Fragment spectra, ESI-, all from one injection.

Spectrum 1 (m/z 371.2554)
- strong (> 50 %): 200.129 [C10H18NO3- (loss of C9H17NO2)]
- medium (10–50 %): 139.113 [C9H15O-]	183.103 [C10H15O3- (loss of C9H20N2O2)]
- weak (≤ 10 %): 111.081	172.098 [C8H14NO3- (loss of C11H21NO2)]	201.113
Result: Ion C19H35N2O5-, likely [M-H]- of C19H36N2O5; structure open. Confidence 0.73. Energy setting: 27.5.

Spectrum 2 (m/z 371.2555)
- strong (> 50 %): 125.097 [C8H13O-]	339.229 [C18H31N2O4- (loss of CH4O)]
- medium (10–50 %): 371.256 [C19H35N2O5- precursor]
- weak (≤ 10 %): 97.066 [C6H9O-]	123.081	152.108 [C9H14NO-]	214.146 [C11H20NO3- (loss of C8H15NO2)]	278.213 [C17H28NO2- (loss of C2H7NO3)]	322.203 [C18H28NO4- (loss of CH7NO)]
Result: Ion C19H35N2O5-, likely [M-H]- of C19H36N2O5; structure open. Confidence 0.89. Energy setting: 27.5.

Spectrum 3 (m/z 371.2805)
- strong (> 50 %): 255.233 [C16H31O2- (loss of C5H8O3)]
- weak (≤ 10 %): 371.280 [C21H39O5- precursor]
Result: Ion C21H39O5-, likely [M-H]- of C21H40O5; structure open. Confidence 0.92. Energy setting: 27.5.

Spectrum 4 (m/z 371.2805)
- strong (> 50 %): 283.265 [C18H35O2- (loss of C3H4O3)]
- weak (≤ 10 %): 105.019	371.280 [C21H39O5- precursor]
Result: Composition C21H39O5-; not identified further. Confidence 0.95. Energy setting: 27.5.

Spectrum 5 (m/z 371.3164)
- strong (> 50 %): 371.317 [C22H43O4- precursor]
- medium (10–50 %): 255.233 [C16H31O2- (loss of C6H12O2)]	267.270 [C18H35O- (loss of C4H8O3)]
- weak (≤ 10 %): 57.035 [C3H5O-]	71.050 [C4H7O-]	85.029 [C4H5O2-]	281.285 [C19H37O- (loss of C3H6O3)]	307.302	309.280	325.312 [C21H41O2- (loss of CH2O2)]
Result: Composition C22H43O4-; not identified further. Likely class: Fatty Acyls. Confidence 1.00. Energy setting: 27.5.

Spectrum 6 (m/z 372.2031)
- strong (> 50 %): 142.087 [C7H12NO2-]	372.205 [C18H30NO7- precursor]
- medium (10–50 %): 114.093 [C6H12NO-]	186.077 [C8H12NO4- (loss of C10H18O3)]	197.119 [C11H17O3- (loss of C7H13NO4)]	198.122	207.103 [C12H15O3- (loss of C6H15NO4)]	225.113 [C12H17O4- (loss of C6H13NO3)]	241.108 [C12H17O5- (loss of C6H13NO2)]	242.112	354.194
- weak (≤ 10 %): 181.124 [C11H17O2- (loss of C7H13NO5)]	185.119 [C10H17O3- (loss of C8H13NO4)]	310.204
Result: C18H30NO7- fits the precursor and fragments; [M-H]- of C18H31NO7. Structure not assigned. Energy setting: 27.5.

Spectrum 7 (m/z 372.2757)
- strong (> 50 %): 59.014 [C2H3O2-]
- medium (10–50 %): 62.892	92.014	157.839	198.209	289.915	312.257
Result: Composition C20H38NO5-; not identified further. Confidence 0.91. Energy setting: 27.5.

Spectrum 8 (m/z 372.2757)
- strong (> 50 %): 59.014 [C2H3O2-]
- medium (10–50 %): 372.276 [C20H38NO5- precursor]
- weak (≤ 10 %): 61.988	73.030 [C3H5O2-]	74.025 [C2H4NO2-]	118.051 [C4H8NO3-]	223.206	253.217	256.164	258.180
Result: Ion C20H38NO5-, likely [M-H]- of C20H39NO5; structure open. Confidence 0.85. Energy setting: 27.5.

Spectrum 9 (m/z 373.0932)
- strong (> 50 %): 241.051 [C14H9O4- (loss of C5H8O4)]	253.051 [C15H9O4- (loss of C4H8O4)]	256.074 [C15H12O4-•]	268.074 [C16H12O4-•]	271.098 [C16H15O4- (loss of C3H2O4)]	355.083 [C19H15O7- (loss of H2O)]
- medium (10–50 %): 123.045 [C7H7O2-]	225.056 [C14H9O3- (loss of C5H8O5)]	239.071 [C15H11O3- (loss of C4H6O5)]	260.068	283.098 [C17H15O4- (loss of C2H2O4)]	301.109 [C17H17O5- (loss of C2O3)]	343.082 [C18H15O7- (loss of CH2O)]	373.092 [C19H17O8- precursor]
Result: Composition C19H17O8-; not identified further. Confidence 1.00. Energy setting: 27.5.

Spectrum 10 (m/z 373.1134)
- strong (> 50 %): 211.061 [C10H11O5- (loss of C6H10O5)]	373.114 [C16H21O10- precursor]
- medium (10–50 %): 72.993 [C2HO3-]	134.037 [C8H6O2-•]	165.056 [C9H9O3-]	193.051 [C10H9O4- (loss of C6H12O6)]
- weak (≤ 10 %): 123.009	123.045 [C7H7O2-]	137.025 [C7H5O3-]	149.061 [C9H9O2-]	150.032	167.035 [C8H7O4-]	178.028
Result: Ion C16H21O10-, likely [M-H]- of C16H22O10; structure open. Confidence 0.97. Energy setting: 27.5.

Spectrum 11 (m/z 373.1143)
- strong (> 50 %): 123.045 [C7H7O2-]	211.061 [C10H11O5- (loss of C6H10O5)]
- medium (10–50 %): 373.115 [C16H21O10- precursor]
Result: Ion C16H21O10-, likely [M-H]- of C16H22O10; structure open. Confidence 0.91. Energy setting: 27.5.
Structure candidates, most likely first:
CC12OC1CC1C(C(=O)O)=COC(OC3OC(CO)C(O)C(O)C3O)C12 as [M-H]- 0.15
Salicin, 6'-acetate, CC(=O)OCC1OC(Oc2ccccc2CO)C(O)C(O)C1O as [M+HCOO]- 0.04
none of these 0.81

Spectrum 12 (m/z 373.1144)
- strong (> 50 %): 152.048 [C8H8O3-•]	167.071 [C9H11O3-]
- medium (10–50 %): 137.024	211.061 [C10H11O5- (loss of C6H10O5)]
- weak (≤ 10 %): 71.014 [C3H3O2-]	101.024 [C4H5O3-]	123.045 [C7H7O2-]	161.046	295.061	310.085	325.108	373.117 [C16H21O10- precursor]
Result: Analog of 3-[4-methoxy-2-[(2S,3R,4S,5S,6R)-3,4,5-trihydroxy-6-(hydroxymethyl)oxan-2-yl]oxyphenyl]prop-2-enoic acid (COc1ccc(C=CC(=O)O)c(OC2OC(CO)C(O)C(O)C2O)c1); mass difference +18.0106, +H2O. That gives C16H21O10-. Probably water added: a hydrated form, or a less dehydrated ion of the same compound; the site is not known. The link is tentative. Energy setting: 27.5.

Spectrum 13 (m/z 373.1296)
- strong (> 50 %): 150.032 [C8H6O3-•]	162.032 [C9H6O3-•]	165.056 [C9H9O3-]	177.056 [C10H9O3- (loss of C10H12O4)]
- medium (10–50 %): 121.030 [C7H5O2-]	123.045 [C7H7O2-]	149.025 [C8H5O3-]	195.066 [C10H11O4- (loss of C10H10O3)]	211.062 [C10H11O5- (loss of C10H10O2)]	281.082 [C17H13O4- (loss of C3H8O3)]	325.108 [C19H17O5- (loss of CH4O2)]	373.131 [C20H21O7- precursor]
- weak (≤ 10 %): 180.043	207.066 [C11H11O4- (loss of C9H10O3)]
Result: Composition C20H21O7-; not identified further. Confidence 1.00. Energy setting: 27.5.

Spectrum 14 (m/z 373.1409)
- strong (> 50 %): 311.104 [C17H15N2O4- (loss of C2H6O2)]	373.141 [C19H21N2O6- precursor]
- medium (10–50 %): 59.014 [C2H3O2-]	71.014 [C3H3O2-]	89.024 [C3H5O3-]	343.130 [C18H19N2O5- (loss of CH2O)]
- weak (≤ 10 %): 101.025 [C4H5O3-]	251.082 [C15H11N2O2- (loss of C4H10O4)]	252.092	253.099 [C15H13N2O2- (loss of C4H8O4)]	279.079 [C16H11N2O3- (loss of C3H10O3)]	284.092 [C16H14NO4- (loss of C3H7NO2)]	323.103 [C18H15N2O4- (loss of CH6O2)]	341.115 [C18H17N2O5- (loss of CH4O)]
Result: Ion C19H21N2O6-, likely [M-H]- of C19H22N2O6; structure open. Confidence 0.97. Energy setting: 27.5.

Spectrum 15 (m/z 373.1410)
- strong (> 50 %): 311.104 [C17H15N2O4- (loss of C2H6O2)]	373.141 [C19H21N2O6- precursor]
- medium (10–50 %): 59.014 [C2H3O2-]	284.093 [C16H14NO4- (loss of C3H7NO2)]	343.130 [C18H19N2O5- (loss of CH2O)]
- weak (≤ 10 %): 71.014 [C3H3O2-]	250.072 [C12H12NO5- (loss of C7H9NO)]	251.083 [C15H11N2O2- (loss of C4H10O4)]	252.068	253.099 [C15H13N2O2- (loss of C4H8O4)]	279.079 [C16H11N2O3- (loss of C3H10O3)]	293.094 [C17H13N2O3- (loss of C2H8O3)]	323.103 [C18H15N2O4- (loss of CH6O2)]	341.114 [C18H17N2O5- (loss of CH4O)]
Result: Ion C19H21N2O6-, likely [M-H]- of C19H22N2O6; structure open. Confidence 0.97. Energy setting: 27.5.

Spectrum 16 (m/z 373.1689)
- strong (> 50 %): 96.960 [HO4S-]	373.169 [C18H29O6S- precursor]
- medium (10–50 %): 79.957
- weak (≤ 10 %): 223.170	293.212
Result: Ion C18H29O6S-, likely [M-H]- of C18H30O6S; structure open. Confidence 0.92. Energy setting: 27.5.

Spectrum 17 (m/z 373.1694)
- strong (> 50 %): 63.962	79.957	373.169 [C18H29O6S- precursor]
- medium (10–50 %): 80.965 [HO3S-]	189.059 [C8H13O3S- (loss of C10H16O3)]	293.213 [C18H29O3- (loss of SO3)]
- weak (≤ 10 %): 59.014 [C2H3O2-]	119.988	171.103 [C9H15O3-]	183.139 [C11H19O2- (loss of C7H10O4S)]	201.113 [C10H17O4- (loss of C8H12O2S)]	223.170 [C14H23O2- (loss of C4H6O4S)]	275.201 [C18H27O2- (loss of H2O4S)]	355.157 [C18H27O5S- (loss of H2O)]
Result: Ion C18H29O6S-, likely [M-H]- of C18H30O6S; structure open. Confidence 0.98. Energy setting: 27.5.

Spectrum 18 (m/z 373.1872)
- strong (> 50 %): 171.103 [C9H15O3-]	187.098 [C9H15O4- (loss of C9H14O4)]	263.129 [C15H19O4- (loss of C3H10O4)]	299.150 [C15H23O6- (loss of C3H6O2)]	373.186 [C18H29O8- precursor]
- medium (10–50 %): 59.014 [C2H3O2-]	73.029 [C3H5O2-]	109.029 [C6H5O2-]	125.097 [C8H13O-]	199.134 [C11H19O3- (loss of C7H10O5)]	219.139 [C14H19O2- (loss of C4H10O6)]	223.134 [C13H19O3- (loss of C5H10O5)]	237.150 [C14H21O3- (loss of C4H8O5)]	255.161 [C14H23O4- (loss of C4H6O4)]
Result: Composition C18H29O8-; not identified further. Confidence 0.99. Energy setting: 27.5.

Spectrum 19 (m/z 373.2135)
- strong (> 50 %): 92.051 [C6H6N-]	219.150 [C13H19N2O- (loss of C8H10O3)]	373.214 [C21H29N2O4- precursor]
- medium (10–50 %): 136.040 [C7H6NO2-]
Result: Ion C21H29N2O4-, likely [M-H]- of C21H30N2O4; structure open. Confidence 0.88. Energy setting: 27.5.

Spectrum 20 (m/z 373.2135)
- strong (> 50 %): 92.051 [C6H6N-]	219.150 [C13H19N2O- (loss of C8H10O3)]	373.214 [C21H29N2O4- precursor]
- medium (10–50 %): 136.040 [C7H6NO2-]
Result: Ion C21H29N2O4-, likely [M-H]- of C21H30N2O4; structure open. Confidence 0.88. Energy setting: 27.5.

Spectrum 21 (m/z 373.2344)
- strong (> 50 %): 59.014 [C2H3O2-]	61.988
- weak (≤ 10 %): 60.017	123.045 [C7H7O2-]	211.061
Result: Composition C18H33N2O6-; not identified further. Confidence 0.92. Energy setting: 27.5.

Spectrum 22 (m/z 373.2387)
- strong (> 50 %): 59.014 [C2H3O2-]	373.239 [C23H33O4- precursor]
- medium (10–50 %): 108.022 [C6H4O2-•]	123.045 [C7H7O2-]	176.085 [C11H12O2-•]	313.218 [C21H29O2- (loss of C2H4O2)]
- weak (≤ 10 %): 167.035 [C8H7O4-]	184.138	192.115	225.010	236.105 [C13H16O4-•]	244.147 [C16H20O2-•]	304.169 [C18H24O4-•]	329.249 [C22H33O2- (loss of CO2)]
Result: Composition C23H33O4-; not identified further. Likely class: Prenol lipids. Confidence 1.00. Energy setting: 27.5.

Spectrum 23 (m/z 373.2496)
- strong (> 50 %): 96.009 [C4H2NO2-]	373.250 [C22H33N2O3- precursor]
- weak (≤ 10 %): 58.030 [C2H4NO-]	71.025 [C2H3N2O-]	113.035 [C4H5N2O2-]	276.235	302.249 [C20H32NO- (loss of C2HNO2)]	331.239
Result: Ion C22H33N2O3-, likely [M-H]- of C22H34N2O3; structure open. Likely class: Carboxylic acids and derivatives. Confidence 0.97. Energy setting: 27.5.
Structure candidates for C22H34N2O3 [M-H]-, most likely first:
CCCCCC=CCC=CCC=CCCCCC(=O)NC1CC(=O)NC1=O (in silico) 0.17
none of these 0.83

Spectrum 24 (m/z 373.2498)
- strong (> 50 %): 96.009 [C4H2NO2-]	373.250 [C22H33N2O3- precursor]
- medium (10–50 %): 113.036 [C4H5N2O2-]
- weak (≤ 10 %): 58.030 [C2H4NO-]	71.025 [C2H3N2O-]	302.248 [C20H32NO- (loss of C2HNO2)]	330.243
Result: Ion C22H33N2O3-, likely [M-H]- of C22H34N2O3; structure open. Likely class: Carboxylic acids and derivatives. Confidence 0.97. Energy setting: 27.5.
Structure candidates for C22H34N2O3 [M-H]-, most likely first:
CCCCCC=CCC=CCC=CCCCCC(=O)NC1CC(=O)NC1=O (in silico) 0.17
none of these 0.83

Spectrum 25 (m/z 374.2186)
- strong (> 50 %): 59.014 [C2H3O2-]
- medium (10–50 %): 61.988	197.118 [C11H17O3- (loss of C7H15NO4)]	201.113 [C10H17O4- (loss of C8H15NO3)]	227.129 [C12H19O4- (loss of C6H13NO3)]	374.219 [C18H32NO7- precursor]
- weak (≤ 10 %): 114.092	115.077 [C6H11O2-]	125.097 [C8H13O-]	168.103	171.103 [C9H15O3-]	172.098 [C8H14NO3-]	185.118	327.217
Result: Composition C18H32NO7-; not identified further. Likely class: Fatty Acyls. Confidence 0.98. Energy setting: 27.5.

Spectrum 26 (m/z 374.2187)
- strong (> 50 %): 59.014 [C2H3O2-]	61.988	197.118 [C11H17O3- (loss of C7H15NO4)]	374.218 [C18H32NO7- precursor]
- medium (10–50 %): 125.097 [C8H13O-]	168.103 [C9H14NO2-]	227.130 [C12H19O4- (loss of C6H13NO3)]	327.217
- weak (≤ 10 %): 130.952	166.088 [C9H12NO2-]	171.103 [C9H15O3-]	185.118 [C10H17O3- (loss of C8H15NO4)]	199.134 [C11H19O3- (loss of C7H13NO4)]	355.975
Result: Composition C18H32NO7-; not identified further. Confidence 0.98. Energy setting: 27.5.

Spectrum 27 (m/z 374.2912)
- strong (> 50 %): 374.292 [C20H40NO5- precursor]
- medium (10–50 %): 74.025 [C2H4NO2-]	118.051 [C4H8NO3-]	225.222 [C15H29O- (loss of C5H11NO4)]	255.233 [C16H31O2- (loss of C4H9NO3)]
- weak (≤ 10 %): 56.050 [C3H6N-]	98.025 [C4H4NO2-]	100.040 [C4H6NO2-]	116.035 [C4H6NO3-]	130.050 [C5H8NO3-]	248.239 [C17H30N- (loss of C3H10O5)]	253.217 [C16H29O2- (loss of C4H11NO3)]	267.232 [C17H31O2- (loss of C3H9NO3)]	356.282 [C20H38NO4- (loss of H2O)]
Result: Ion C20H40NO5-, likely [M-H]- of C20H41NO5; structure open. Confidence 0.99. Energy setting: 27.5.

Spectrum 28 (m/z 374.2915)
- strong (> 50 %): 59.014 [C2H3O2-]
- weak (≤ 10 %): 197.119	314.271 [C18H36NO3- (loss of C2H4O2)]
Result: Composition C20H40NO5-; not identified further. Confidence 0.98. Energy setting: 27.5.

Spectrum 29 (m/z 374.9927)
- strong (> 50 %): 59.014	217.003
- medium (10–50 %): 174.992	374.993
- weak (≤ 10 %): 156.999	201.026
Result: Unknown. Energy setting: 27.5.

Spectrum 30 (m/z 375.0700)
- strong (> 50 %): 96.970 [H2O4P-]
- medium (10–50 %): 59.014 [C2H3O2-]	71.014 [C3H3O2-]	78.959 [O3P-]	89.024 [C3H5O3-]	162.032 [C9H6O3-•]
- weak (≤ 10 %): 101.024 [C4H5O3-]	119.035 [C4H7O4-]	145.030 [C9H5O2-]	161.024 [C9H5O3-]	179.056 [C6H11O6- (loss of C5H9O6P)]	200.072	213.041 [C9H9O6- (loss of C2H11O6P)]	357.120
Result: Ion C11H20O12P-, likely [M-H]- of C11H21O12P; structure open. Confidence 0.87. Energy setting: 27.5.

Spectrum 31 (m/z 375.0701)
- strong (> 50 %): 96.970 [H2O4P-]
- medium (10–50 %): 78.959 [O3P-]	151.040 [C8H7O3-]	213.041 [C9H9O6- (loss of C2H11O6P)]
- weak (≤ 10 %): 59.014	72.993 [C2HO3-]	89.024 [C3H5O3-]	137.024 [C7H5O3-]	162.032	167.035	195.030
Result: Ion C11H20O12P-, likely [M-H]- of C11H21O12P; structure open. Confidence 0.90. Energy setting: 27.5.

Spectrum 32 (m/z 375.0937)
- strong (> 50 %): 213.041 [C9H9O6- (loss of C6H10O5)]	375.094 [C15H19O11- precursor]
- medium (10–50 %): 72.993 [C2HO3-]	151.040 [C8H7O3-]	167.035 [C8H7O4-]	195.030 [C9H7O5- (loss of C6H12O6)]	297.114
- weak (≤ 10 %): 139.040 [C7H7O3-]	169.051 [C8H9O4-]	267.067	282.090	327.124
Result: Ion C15H19O11-, likely [M-H]- of C15H20O11; structure open. Confidence 0.99. Energy setting: 27.5.

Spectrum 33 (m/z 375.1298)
- strong (> 50 %): 111.009 [C5H3O3-]
- weak (≤ 10 %): 59.014 [C2H3O2-]	67.019	71.014	75.008	85.029 [C4H5O2-]	89.024	101.025	263.114
Result: Ion C16H23O10-, likely [M-H]- of C16H24O10; structure open. Confidence 0.73. Energy setting: 27.5.

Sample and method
Study organism: Coptis chinensis
Instrument: Q Exactive
Title: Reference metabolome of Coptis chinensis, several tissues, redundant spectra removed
